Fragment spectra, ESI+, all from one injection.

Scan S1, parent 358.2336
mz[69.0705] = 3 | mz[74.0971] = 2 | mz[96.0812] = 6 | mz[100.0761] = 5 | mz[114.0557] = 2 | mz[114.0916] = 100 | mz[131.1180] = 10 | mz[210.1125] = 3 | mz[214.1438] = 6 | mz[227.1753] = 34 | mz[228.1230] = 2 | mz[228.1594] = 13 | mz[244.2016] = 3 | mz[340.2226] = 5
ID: Peaks explained: 228.1594 C12H22NO3+, 227.1753 C12H23N2O2+, 214.1438 C11H20NO3+, 131.1180 C6H15N2O+, 114.0916 C6H12NO+, 96.0812 C6H10N+. Likely formula C17H31N3O5 ([M+H]+, ion C17H32N3O5+). Retention 166 s.
Ranked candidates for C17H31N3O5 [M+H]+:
- NC(=O)CCCCCNC(=O)CCCCCNC(=O)CCCC(=O)O (in silico) (16%)
- not listed (84%)

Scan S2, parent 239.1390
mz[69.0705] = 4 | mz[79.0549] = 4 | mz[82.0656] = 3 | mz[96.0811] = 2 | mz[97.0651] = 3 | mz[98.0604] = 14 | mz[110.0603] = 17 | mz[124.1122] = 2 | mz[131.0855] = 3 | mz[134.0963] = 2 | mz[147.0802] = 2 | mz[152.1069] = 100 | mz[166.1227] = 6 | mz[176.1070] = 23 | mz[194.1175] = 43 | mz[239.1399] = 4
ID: Composition C12H19N2O3+; not identified further. Retention 161 s.

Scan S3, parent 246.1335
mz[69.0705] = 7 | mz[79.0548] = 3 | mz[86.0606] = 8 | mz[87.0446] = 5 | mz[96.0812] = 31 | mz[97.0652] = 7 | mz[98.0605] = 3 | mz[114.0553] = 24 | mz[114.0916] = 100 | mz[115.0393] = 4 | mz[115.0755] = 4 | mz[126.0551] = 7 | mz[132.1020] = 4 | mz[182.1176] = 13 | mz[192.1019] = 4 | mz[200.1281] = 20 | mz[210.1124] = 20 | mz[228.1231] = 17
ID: Composition C11H20NO5+; not identified further. Likely class: Fatty Acyls. Retention 154 s.

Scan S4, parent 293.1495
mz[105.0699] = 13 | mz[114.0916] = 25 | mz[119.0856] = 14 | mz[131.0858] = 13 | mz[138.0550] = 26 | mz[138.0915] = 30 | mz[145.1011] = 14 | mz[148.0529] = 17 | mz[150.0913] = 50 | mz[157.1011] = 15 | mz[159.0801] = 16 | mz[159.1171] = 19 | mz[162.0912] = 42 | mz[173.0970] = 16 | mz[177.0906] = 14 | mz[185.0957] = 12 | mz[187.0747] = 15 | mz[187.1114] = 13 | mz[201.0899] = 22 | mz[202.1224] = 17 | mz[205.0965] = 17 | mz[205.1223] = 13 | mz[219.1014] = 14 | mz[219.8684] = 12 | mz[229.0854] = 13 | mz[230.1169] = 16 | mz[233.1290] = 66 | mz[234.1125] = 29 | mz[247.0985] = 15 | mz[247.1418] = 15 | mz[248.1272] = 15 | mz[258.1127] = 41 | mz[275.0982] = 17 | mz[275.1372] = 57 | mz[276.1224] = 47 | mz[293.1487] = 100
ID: Fragment formulas: 233.1290 C13H17N2O2+, 150.0913 C9H12NO+. Composition C15H21N2O4+; not identified further. Retention 164 s.
Ranked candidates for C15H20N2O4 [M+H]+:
- Bripiodionen, CC(C)C1OC(=C2C(=O)C(CC(N)=O)N=C2O)C=CC1C (11%)
- Epiderstatin, CC1CC(C)C(O)=NC1=CC(=O)CC1CC(=O)N=C(O)C1 (11%)
- not listed (78%)

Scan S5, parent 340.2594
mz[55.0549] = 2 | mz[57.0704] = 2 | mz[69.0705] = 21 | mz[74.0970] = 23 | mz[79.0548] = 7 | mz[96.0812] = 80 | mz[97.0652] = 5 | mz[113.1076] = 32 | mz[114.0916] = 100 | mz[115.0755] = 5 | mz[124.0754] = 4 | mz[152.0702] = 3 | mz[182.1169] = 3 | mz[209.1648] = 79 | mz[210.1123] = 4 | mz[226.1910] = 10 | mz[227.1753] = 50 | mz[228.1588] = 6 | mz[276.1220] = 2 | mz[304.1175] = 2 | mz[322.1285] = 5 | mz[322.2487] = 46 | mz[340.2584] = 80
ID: Composition C18H34N3O3+; not identified further. Likely class: Lactams. Retention 154 s.

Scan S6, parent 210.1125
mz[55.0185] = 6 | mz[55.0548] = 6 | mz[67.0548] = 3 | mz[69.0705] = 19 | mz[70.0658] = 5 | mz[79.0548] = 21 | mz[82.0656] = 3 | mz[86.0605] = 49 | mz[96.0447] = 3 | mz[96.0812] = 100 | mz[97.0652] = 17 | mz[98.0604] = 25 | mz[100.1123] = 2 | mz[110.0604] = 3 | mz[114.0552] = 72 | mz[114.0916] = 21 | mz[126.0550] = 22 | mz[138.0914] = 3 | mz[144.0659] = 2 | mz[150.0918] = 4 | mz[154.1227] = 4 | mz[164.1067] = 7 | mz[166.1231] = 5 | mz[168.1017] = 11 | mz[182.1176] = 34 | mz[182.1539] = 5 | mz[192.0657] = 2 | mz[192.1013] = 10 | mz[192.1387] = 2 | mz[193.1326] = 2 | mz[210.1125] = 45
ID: Composition C11H16NO3+; not identified further. Retention 156 s.

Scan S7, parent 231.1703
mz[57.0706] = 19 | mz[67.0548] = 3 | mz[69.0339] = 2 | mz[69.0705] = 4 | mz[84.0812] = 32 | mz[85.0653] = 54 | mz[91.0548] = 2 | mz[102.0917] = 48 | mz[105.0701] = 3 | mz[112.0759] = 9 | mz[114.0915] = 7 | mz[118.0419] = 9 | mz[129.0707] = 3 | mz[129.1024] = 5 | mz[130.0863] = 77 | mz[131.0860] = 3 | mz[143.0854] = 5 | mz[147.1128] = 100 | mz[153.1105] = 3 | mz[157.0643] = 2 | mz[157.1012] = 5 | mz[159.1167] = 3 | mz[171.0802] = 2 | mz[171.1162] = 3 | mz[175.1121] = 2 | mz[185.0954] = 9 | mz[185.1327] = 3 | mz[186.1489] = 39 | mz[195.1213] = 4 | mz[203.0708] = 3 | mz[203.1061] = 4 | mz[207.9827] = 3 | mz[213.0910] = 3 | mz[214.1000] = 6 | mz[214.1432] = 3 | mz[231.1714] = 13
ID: Likely formula C11H22N2O3 ([M+H]+, ion C11H23N2O3+). Retention 164 s.

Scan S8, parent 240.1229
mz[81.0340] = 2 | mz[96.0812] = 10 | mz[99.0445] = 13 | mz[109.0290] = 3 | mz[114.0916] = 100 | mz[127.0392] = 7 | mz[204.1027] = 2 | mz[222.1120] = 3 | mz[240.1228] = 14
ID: Likely formula C12H17NO4 ([M+H]+, ion C12H18NO4+). Retention 159 s.

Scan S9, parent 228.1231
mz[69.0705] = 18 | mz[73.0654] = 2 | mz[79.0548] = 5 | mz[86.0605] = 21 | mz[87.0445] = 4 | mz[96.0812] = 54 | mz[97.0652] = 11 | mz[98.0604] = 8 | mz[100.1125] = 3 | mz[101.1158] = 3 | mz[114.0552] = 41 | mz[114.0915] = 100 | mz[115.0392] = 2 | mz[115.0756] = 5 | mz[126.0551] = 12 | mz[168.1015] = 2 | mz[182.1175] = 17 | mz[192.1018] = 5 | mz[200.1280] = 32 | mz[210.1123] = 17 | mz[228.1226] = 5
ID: Composition C11H18NO4+; not identified further. Likely class: Fatty Acyls. Retention 156 s.

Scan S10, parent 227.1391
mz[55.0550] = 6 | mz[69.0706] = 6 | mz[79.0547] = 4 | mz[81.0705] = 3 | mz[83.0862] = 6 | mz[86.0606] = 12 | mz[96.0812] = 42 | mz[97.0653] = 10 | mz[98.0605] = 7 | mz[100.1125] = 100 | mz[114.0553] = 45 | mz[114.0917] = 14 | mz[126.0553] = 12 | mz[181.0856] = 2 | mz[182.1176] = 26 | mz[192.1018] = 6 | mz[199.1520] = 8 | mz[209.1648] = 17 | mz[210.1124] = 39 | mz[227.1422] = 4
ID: Composition C11H19N2O3+; not identified further. Retention 167 s.

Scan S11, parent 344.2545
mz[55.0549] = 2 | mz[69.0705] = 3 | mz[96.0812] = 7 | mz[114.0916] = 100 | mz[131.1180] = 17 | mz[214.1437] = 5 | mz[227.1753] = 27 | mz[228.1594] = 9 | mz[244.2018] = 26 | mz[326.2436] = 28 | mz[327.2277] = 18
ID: Fragment formulas: 326.2436 C17H32N3O3+, 114.0916 C6H12NO+. Composition C17H34N3O4+; not identified further. Retention 160 s.

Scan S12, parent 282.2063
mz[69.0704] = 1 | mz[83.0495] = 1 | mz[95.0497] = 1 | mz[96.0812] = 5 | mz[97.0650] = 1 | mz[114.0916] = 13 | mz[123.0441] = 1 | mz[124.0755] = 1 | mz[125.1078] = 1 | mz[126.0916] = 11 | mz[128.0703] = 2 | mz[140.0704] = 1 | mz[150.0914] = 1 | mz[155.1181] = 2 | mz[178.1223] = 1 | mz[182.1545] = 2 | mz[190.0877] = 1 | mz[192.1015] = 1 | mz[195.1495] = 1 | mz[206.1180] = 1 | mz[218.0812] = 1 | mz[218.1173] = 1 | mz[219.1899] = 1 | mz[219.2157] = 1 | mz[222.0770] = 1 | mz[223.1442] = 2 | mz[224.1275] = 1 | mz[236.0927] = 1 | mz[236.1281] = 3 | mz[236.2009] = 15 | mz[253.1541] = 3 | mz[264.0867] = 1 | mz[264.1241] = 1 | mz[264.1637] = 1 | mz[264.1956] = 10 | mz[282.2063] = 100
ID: Composition C16H28NO3+; not identified further. Retention 159 s.

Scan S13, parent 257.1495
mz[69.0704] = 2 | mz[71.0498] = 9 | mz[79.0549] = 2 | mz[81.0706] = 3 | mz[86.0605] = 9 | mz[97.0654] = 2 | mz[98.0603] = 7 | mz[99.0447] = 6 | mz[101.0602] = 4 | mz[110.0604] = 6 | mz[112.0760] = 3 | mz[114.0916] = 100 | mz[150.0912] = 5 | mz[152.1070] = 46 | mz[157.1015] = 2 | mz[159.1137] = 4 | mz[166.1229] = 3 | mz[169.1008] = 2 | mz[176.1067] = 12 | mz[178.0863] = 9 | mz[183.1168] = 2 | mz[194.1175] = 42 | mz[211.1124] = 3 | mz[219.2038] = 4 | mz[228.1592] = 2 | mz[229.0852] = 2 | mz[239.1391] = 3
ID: Ion formula probably C12H21N2O4+. Retention 163 s.

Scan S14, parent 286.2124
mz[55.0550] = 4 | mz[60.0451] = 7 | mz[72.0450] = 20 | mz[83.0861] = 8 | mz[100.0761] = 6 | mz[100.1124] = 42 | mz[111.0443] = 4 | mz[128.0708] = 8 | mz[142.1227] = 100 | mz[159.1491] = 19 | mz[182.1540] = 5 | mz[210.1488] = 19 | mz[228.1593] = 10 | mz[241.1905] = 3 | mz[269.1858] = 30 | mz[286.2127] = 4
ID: Assigned ions: 142.1227 C8H16NO+, 100.1124 C6H14N+. Composition C14H28N3O3+; not identified further. Retention 156 s.

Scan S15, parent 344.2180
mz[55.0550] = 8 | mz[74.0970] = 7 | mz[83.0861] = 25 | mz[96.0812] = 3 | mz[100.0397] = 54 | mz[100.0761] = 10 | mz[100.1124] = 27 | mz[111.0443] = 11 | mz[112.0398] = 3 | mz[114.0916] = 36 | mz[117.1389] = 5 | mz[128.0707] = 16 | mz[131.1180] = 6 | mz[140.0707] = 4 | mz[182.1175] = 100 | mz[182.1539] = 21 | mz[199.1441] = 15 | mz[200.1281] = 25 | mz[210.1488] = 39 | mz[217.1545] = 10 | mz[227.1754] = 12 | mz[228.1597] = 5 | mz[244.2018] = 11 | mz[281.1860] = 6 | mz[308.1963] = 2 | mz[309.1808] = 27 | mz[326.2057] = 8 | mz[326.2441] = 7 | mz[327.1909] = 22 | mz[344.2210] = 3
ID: Likely formula C16H29N3O5 ([M+H]+, ion C16H30N3O5+). Retention 163 s.

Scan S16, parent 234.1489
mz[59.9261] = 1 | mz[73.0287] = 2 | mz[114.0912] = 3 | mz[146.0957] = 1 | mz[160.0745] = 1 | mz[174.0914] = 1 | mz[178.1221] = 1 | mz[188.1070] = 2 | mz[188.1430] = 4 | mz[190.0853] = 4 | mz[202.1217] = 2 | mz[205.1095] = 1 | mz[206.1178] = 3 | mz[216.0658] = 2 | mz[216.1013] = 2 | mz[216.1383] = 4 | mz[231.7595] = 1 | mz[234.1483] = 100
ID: Main product ions: 216.1383 C14H18NO+, 188.1430 C13H18N+. Composition C14H20NO2+; not identified further. Retention 168 s.

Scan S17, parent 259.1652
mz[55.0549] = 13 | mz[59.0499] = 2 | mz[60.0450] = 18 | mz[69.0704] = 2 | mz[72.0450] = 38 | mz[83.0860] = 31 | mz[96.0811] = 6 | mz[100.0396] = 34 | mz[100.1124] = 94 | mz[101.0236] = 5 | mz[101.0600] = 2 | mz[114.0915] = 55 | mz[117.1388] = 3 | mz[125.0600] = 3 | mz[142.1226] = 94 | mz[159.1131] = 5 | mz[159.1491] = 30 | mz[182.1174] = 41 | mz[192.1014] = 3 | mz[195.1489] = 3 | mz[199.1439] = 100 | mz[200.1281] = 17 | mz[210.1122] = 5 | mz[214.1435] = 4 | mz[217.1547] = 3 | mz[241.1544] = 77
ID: Likely formula C12H22N2O4 ([M+H]+, ion C12H23N2O4+). Retention 152 s.
Ranked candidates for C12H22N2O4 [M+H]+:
- CC(=O)NCCCCCCNC(=O)CCC(=O)O (in silico) (17%)
- not listed (83%)

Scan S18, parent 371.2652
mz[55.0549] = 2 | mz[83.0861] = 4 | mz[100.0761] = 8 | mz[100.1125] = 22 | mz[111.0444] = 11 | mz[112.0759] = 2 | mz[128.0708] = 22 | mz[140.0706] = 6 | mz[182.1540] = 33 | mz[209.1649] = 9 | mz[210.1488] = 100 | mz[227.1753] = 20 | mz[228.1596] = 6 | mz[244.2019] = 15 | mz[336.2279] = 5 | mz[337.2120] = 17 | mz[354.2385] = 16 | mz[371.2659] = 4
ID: Peaks explained: 210.1488 C12H20NO2+, 182.1540 C11H20NO+, 128.0708 C6H10NO2+, 100.1125 C6H14N+. Composition C18H35N4O4+; not identified further. Retention 166 s.

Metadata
Source given for the study: environmental samples
Acquired on: Q Exactive
Study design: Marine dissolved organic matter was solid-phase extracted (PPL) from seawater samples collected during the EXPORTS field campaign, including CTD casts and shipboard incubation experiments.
Method: LC-MS/MS positive mode, Q Exactive
Setting: shipboard incubation experiment
Material: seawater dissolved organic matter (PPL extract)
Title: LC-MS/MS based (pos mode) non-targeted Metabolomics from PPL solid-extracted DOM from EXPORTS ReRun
